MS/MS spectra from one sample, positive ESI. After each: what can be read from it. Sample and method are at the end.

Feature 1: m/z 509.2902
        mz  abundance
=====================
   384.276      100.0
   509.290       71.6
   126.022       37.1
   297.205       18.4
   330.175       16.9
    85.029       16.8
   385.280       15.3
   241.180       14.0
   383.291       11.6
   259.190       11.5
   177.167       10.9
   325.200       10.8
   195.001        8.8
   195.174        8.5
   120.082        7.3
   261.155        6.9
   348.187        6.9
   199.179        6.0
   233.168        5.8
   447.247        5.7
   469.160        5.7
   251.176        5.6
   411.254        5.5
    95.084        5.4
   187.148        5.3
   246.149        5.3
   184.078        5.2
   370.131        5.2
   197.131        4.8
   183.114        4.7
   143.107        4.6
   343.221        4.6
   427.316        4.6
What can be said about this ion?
Ion C23H45N2O8S+, likely [M+H]+ of C23H44N2O8S; structure open. Likely class: Fatty Acyls. It comes off at 253 s.
Peaks: 509.290: C23H45N2O8S+ precursor | 427.316: C23H43N2O5+ | 384.276: C21H38NO5+ | 383.291: C21H39N2O4+ | 343.221: C21H31N2S+ | 259.190: C14H27O4+ | 251.176: C14H23N2O2+ | 246.149: C15H20NO2+ | 241.180: C14H25O3+ | 233.168: C11H25N2OS+ | 195.174: C13H23O+ | 187.148: C14H19+ | 143.107: C8H15O2+ | 126.022: C2H8NO3S+ | 85.029: C4H5O2+
Possible structures for C23H44N2O8S [M+H]+ (probability): C[N+](C)(C)CC(CC(=O)[O-])OC(=O)CCCCCCCCCCCCC(=O)NCCS(=O)(=O)O (in silico), p=22% | other, p=78%

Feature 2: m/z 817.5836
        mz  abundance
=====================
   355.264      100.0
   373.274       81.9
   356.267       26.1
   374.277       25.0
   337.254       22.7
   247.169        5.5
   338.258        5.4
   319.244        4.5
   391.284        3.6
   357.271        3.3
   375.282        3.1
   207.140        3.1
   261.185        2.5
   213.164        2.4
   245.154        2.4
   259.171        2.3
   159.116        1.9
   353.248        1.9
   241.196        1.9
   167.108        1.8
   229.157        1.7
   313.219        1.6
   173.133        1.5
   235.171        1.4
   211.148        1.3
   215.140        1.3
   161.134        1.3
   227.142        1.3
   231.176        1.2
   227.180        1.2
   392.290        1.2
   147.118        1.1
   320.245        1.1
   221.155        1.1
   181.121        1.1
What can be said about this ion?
Ion formula C48H81O10+; adduct and structure open. Likely class: Steroids and steroid derivatives. It comes off at 261 s.
Peaks: 373.274: C24H37O3+ | 355.264: C24H35O2+ | 337.254: C24H33O+ | 247.169: C16H23O2+
Possible structures for C24H40O5 [2M+H]+ (probability): cholic acid, CC(CCC(=O)O)C1CCC2C3C(O)CC4CC(O)CCC4(C)C3CC(O)C12C, p=30% | other, p=70%

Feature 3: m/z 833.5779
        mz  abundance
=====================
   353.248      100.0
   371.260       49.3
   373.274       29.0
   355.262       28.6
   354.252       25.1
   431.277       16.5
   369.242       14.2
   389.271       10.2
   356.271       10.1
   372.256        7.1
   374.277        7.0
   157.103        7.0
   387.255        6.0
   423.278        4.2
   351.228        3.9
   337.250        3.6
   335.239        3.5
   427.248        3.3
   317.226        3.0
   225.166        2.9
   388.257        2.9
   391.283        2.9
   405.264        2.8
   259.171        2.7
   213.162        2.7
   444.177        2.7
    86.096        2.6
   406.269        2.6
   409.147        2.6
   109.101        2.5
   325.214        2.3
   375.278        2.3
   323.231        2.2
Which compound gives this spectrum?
Unassigned. It comes off at 262 s.

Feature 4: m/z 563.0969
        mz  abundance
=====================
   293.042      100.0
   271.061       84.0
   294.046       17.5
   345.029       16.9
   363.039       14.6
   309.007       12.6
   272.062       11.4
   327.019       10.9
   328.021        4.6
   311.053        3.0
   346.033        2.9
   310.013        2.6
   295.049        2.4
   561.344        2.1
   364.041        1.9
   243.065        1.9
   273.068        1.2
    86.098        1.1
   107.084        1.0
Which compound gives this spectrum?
Ion formula C30H20NaO10+; adduct and structure open. Likely class: Isoflavonoids. It comes off at 266 s.
Peaks: 293.042: C15H10NaO5+ | 271.061: C15H11O5+

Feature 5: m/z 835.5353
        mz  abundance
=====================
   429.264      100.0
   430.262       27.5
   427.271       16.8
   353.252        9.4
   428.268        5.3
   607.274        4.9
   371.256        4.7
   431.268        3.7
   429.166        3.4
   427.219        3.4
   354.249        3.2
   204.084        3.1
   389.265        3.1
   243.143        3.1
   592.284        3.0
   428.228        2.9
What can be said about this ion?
Ion formula C48H76NaO10+; adduct and structure open. Likely class: Steroids and steroid derivatives. It comes off at 270 s.
Peaks: 429.264: C26H37O5+ | 371.256: C22H36NaO3+

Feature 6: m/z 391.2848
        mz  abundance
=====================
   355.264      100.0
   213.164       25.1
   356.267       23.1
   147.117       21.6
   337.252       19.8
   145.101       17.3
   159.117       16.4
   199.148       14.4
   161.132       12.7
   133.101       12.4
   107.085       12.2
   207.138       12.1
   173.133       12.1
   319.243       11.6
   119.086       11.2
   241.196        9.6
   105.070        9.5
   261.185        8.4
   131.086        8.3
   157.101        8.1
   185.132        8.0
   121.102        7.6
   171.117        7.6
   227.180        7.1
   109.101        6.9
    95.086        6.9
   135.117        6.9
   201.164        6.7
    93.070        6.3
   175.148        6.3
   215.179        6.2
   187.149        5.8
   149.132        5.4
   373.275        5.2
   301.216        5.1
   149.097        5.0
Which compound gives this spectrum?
Ion formula C24H39O4+; adduct and structure open. Likely class: Steroids and steroid derivatives. May be an in-source fragment. It comes off at 280 s.
Peaks: 373.275: C24H37O3+ | 355.264: C24H35O2+ | 337.252: C24H33O+ | 319.243: C24H31+ | 301.216: C20H29O2+ | 261.185: C17H25O2+ | 241.196: C18H25+ | 227.180: C17H23+ | 215.179: C16H23+ | 213.164: C16H21+ | 207.138: C13H19O2+ | 201.164: C15H21+ | 199.148: C15H19+ | 187.149: C14H19+ | 185.132: C14H17+ | 175.148: C13H19+ | 173.133: C13H17+ | 171.117: C13H15+ | 161.132: C12H17+ | 159.117: C12H15+ | 157.101: C12H13+ | 149.132: C11H17+ | 149.097: C10H13O+ | 147.117: C11H15+ | 145.101: C11H13+ | 135.117: C10H15+ | 133.101: C10H13+ | 131.086: C10H11+ | 121.102: C9H13+ | 119.086: C9H11+ | 109.101: C8H13+ | 107.085: C8H11+ | 105.070: C8H9+ | 95.086: C7H11+ | 93.070: C7H9+

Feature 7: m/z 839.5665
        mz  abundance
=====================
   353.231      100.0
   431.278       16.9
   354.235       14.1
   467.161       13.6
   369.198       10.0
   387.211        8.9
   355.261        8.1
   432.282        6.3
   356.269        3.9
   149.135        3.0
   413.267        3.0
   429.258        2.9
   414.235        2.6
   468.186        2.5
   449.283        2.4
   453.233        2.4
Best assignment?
Ion formula C48H80NaO10+; adduct and structure open. It comes off at 286 s.
Peaks: 431.278: C24H40NaO5+ | 387.211: C30H27+ | 355.261: C22H36NaO2+ | 353.231: C18H34NaO5+
Possible structures for C24H40O5 [2M+Na]+ (probability): cholic acid, CC(CCC(=O)O)C1CCC2C3C(O)CC4CC(O)CCC4(C)C3CC(O)C12C, p=17% | avicholic acid, CC(CCC(=O)O)C1C(O)CC2C3C(O)CC4CC(O)CCC4(C)C3CCC21C, p=5% | 6a,12a-Dihydroxylithocholic acid, CC(CCC(=O)O)C1CCC2C3CC(O)C4CC(O)CCC4(C)C3CC(O)C12C, p=4% | beta-Phocaecholate, CC(CC(O)C(=O)O)C1CCC2C3C(O)CC4CC(O)CCC4(C)C3CCC12C, p=3% | other, p=71%

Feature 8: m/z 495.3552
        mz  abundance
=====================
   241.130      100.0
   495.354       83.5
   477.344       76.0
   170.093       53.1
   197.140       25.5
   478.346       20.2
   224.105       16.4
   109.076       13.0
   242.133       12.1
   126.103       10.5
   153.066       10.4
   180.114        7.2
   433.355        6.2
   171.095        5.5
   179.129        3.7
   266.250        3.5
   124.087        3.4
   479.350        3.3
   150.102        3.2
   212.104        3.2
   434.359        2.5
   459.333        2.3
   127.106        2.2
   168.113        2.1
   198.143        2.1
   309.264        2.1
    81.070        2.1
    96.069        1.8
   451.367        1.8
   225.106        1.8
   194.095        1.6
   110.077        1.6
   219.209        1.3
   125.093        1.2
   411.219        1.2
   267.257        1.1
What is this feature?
Ion C26H47N4O5+, likely [M+H]+ of C26H46N4O5; structure open. It comes off at 290 s.
Peaks: 495.354: C26H47N4O5+ precursor | 477.344: C26H45N4O4+ | 433.355: C25H45N4O2+ | 241.130: C10H17N4O3+ | 224.105: C12H16O4+• | 197.140: C9H17N4O+ | 170.093: C7H12N3O2+ | 153.066: C7H9N2O2+ | 126.103: C6H12N3+ | 109.076: C6H9N2+
Possible structures for C26H46N4O5 [M+H]+ (probability): CCCCCCCCCCCCCC(O)CC(=O)NCCC(=O)NC(Cc1cncn1C)C(=O)O (in silico), p=6% | Cn1cncc1CC(NC(=O)CCNC(=O)CCCCCCCCCCCCCCCO)C(=O)O (in silico), p=4% | other, p=90%

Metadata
Source: Acinonyx jubatus
MS platform: maXis
Run details: material: feces; treatment: original diet (Special Beef); health: healthy; method: C18 positive ESI maXis
Data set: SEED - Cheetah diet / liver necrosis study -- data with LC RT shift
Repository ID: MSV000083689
